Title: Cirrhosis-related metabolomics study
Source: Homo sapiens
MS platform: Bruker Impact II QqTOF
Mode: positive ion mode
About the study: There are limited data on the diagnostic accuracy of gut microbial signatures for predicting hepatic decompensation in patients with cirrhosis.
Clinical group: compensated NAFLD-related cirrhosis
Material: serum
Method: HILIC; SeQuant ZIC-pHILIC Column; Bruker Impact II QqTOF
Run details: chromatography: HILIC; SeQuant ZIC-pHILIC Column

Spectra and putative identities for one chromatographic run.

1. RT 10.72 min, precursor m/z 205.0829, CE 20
• [76.039]=26 = C2H6NO2+ (loss of C5H7NO3)
• [84.044]=100 = C4H6NO+ (loss of C3H7NO4)
• [85.030]=22 = C4H5O2+ (loss of C3H8N2O3)
• [130.051]=60 = C5H8NO3+ (loss of C2H5NO2)
• [142.051]=48 = C6H8NO3+ (loss of CH5NO2)
Annotation: C7H13N2O5+; most likely C7H12N2O5 as [M+H]+. No structure assigned. Class: Carboxylic acids and derivatives. Estimated probability 1.00.

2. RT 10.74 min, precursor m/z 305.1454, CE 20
• [84.045]=78 = C4H6NO+
• [113.073]=78
• [159.079]=100
• [176.103]=77 = C6H14N3O3+ (loss of C5H7NO3)
• [288.117]=100 = C11H18N3O6+ (loss of NH3)
Annotation: C11H21N4O6+; most likely C11H20N4O6 as [M+H]+. No structure assigned. Class: Carboxylic acids and derivatives. Estimated probability 0.95.
Possible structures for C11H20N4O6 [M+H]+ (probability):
- gamma-glutamylcitrulline, NC(=O)NCCCC(NC(=O)CCC(N)C(=O)O)C(=O)O 48%
- something else 52%

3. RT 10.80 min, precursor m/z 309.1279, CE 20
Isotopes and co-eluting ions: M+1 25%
• [81.034]=17 = C5H5O+
• [84.044]=14 = C4H6NO+
• [97.029]=51 = C5H5O2+
• [114.056]=11 = C5H8NO2+ (loss of C6H13NO6)
• [130.050]=95 = C5H8NO3+ (loss of C6H13NO5)
• [192.064]=15 = C10H10NO3+ (loss of CH11NO5)
• [208.060]=25 = C10H10NO4+ (loss of CH11NO4)
• [225.087]=40 = C10H13N2O4+ (loss of CH8O4)
• [273.108]=100 = C11H17N2O6+ (loss of 2 H2O)
• [274.110]=11
• [291.118]=59 = C11H19N2O7+ (loss of H2O)
• [309.129]=43 = C11H21N2O8+ precursor
Annotation: C11H21N2O8+; most likely C11H20N2O8 as [M+H]+. No structure assigned. Estimated probability 0.96.
Possible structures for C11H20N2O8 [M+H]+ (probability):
- NC(=O)CCC(NCC(=O)C(O)C(O)C(O)CO)C(=O)O 45%
- NC(=O)CCC(NC(C=O)C(O)C(O)C(O)CO)C(=O)O (in silico) 3%
- something else 52%

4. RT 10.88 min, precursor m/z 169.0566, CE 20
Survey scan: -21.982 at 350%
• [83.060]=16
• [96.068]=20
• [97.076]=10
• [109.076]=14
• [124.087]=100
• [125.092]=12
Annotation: No confident match or formula.

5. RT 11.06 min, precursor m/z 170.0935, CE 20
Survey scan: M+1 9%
• [83.060]=13 = C4H7N2+ (loss of C3H5NO2)
• [96.068]=15
• [109.076]=14 = C6H9N2+ (loss of CH3NO2)
• [124.087]=100 = C6H10N3+ (loss of CH2O2)
• [170.093]=13 = C7H12N3O2+ precursor
Annotation: C7H12N3O2+; most likely C7H11N3O2 as [M+H]+. No structure assigned. Estimated probability 1.00.
Possible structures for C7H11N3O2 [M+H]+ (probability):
- 1-Methyl-L-histidine, Cn1cnc(CC(N)C(=O)O)c1 40%
- 3-methylhistidine, Cn1cncc1CC(N)C(=O)O 29%
- something else 31%

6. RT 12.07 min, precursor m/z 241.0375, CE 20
• [74.006]=27 = C2H4NS+ (loss of C4H4F3N3O)
• [74.024]=65
• [120.012]=100
• [122.028]=39
• [151.984]=61
• [153.980]=6
• [195.026]=4
Annotation: Best formula C6H7F3N4OS as [M+H]+; not identified further.

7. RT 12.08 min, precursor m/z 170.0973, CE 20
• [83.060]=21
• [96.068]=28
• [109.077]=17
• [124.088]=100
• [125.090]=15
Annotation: No annotation.

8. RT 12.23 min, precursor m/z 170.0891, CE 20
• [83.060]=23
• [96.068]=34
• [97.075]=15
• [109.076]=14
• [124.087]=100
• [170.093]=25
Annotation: Unknown.

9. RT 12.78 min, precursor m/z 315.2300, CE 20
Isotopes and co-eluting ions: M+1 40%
• [69.071]=14 = C5H9+
• [81.069]=21 = C6H9+
• [93.071]=16 = C7H9+
• [107.087]=14 = C8H11+
• [123.044]=19 = C7H7O2+ (loss of C14H24)
• [193.122]=49 = C12H17O2+ (loss of C9H14)
• [259.166]=13
• [299.197]=17
• [313.216]=32
• [315.231]=100 = C21H31O2+ precursor
Annotation: C21H31O2+; most likely C21H30O2 as [M+H]+. No structure assigned. Estimated probability 0.89.
Possible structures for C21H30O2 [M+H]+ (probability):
- delta9-Tetrahydrocannabinol, CCCCCc1cc(O)c2c(c1)OC(C)(C)C1CCC(C)=CC21 30%
- Cannabidiol, C=C(C)C1CCC(C)=CC1c1c(O)cc(CCCCC)cc1O 18%
- Abnormal cannabidiol, C=C(C)C1CCC(C)=CC1c1c(O)cc(O)cc1CCCCC 5%
- CCCCCc1cc(O)c2c(c1)OC1(C)CC=C(C(C)C)C2C1 5%
- something else 42%

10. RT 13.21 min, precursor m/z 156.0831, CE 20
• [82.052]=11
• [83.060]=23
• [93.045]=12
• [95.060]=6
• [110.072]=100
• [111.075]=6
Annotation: Unassigned.

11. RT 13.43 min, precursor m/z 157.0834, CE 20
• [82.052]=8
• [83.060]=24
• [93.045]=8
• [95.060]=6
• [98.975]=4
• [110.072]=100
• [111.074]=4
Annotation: No confident match or formula.

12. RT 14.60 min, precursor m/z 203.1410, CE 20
• [70.065]=100 = C4H8N+ (loss of C5H11NO3)
• [71.060]=40 = C3H7N2+ (loss of C6H12O3)
• [88.087]=31
• [116.070]=46 = C5H10NO2+ (loss of C4H9NO)
• [133.097]=11 = C5H13N2O2+ (loss of C4H6O)
• [158.131]=19
• [172.108]=13
Annotation: Level 3: C9H18N2O3 | [M+H]+ | CC(=O)NCCCCNC(C)C(=O)O or isomer

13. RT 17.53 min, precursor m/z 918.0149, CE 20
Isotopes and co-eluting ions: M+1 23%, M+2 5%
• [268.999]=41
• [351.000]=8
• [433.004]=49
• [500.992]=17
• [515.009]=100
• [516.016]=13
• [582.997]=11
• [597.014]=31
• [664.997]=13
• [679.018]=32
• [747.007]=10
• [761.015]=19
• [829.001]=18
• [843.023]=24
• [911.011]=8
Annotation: Not annotated.

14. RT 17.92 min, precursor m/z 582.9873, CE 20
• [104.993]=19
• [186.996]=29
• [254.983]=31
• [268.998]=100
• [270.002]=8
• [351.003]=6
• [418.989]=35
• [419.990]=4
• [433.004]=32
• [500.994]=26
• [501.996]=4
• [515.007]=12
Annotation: Unknown.

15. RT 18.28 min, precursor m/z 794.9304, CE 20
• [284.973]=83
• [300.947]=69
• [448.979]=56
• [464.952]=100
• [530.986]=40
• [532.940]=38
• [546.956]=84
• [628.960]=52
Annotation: No confident match or formula.

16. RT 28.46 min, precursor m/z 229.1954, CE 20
• [67.055]=35 = C5H7+ (loss of C12H18)
• [69.070]=37 = C5H9+ (loss of C12H16)
• [81.070]=60 = C6H9+ (loss of C11H16)
• [83.085]=40 = C6H11+ (loss of C11H14)
• [95.085]=100 = C7H11+ (loss of C10H14)
• [97.101]=28 = C7H13+ (loss of C10H12)
• [109.102]=52 = C8H13+ (loss of C9H12)
• [137.097]=18
• [175.149]=16 = C13H19+ (loss of C4H6)
Annotation: Ion formula C17H25+; adduct and structure open. Estimated probability 0.98.
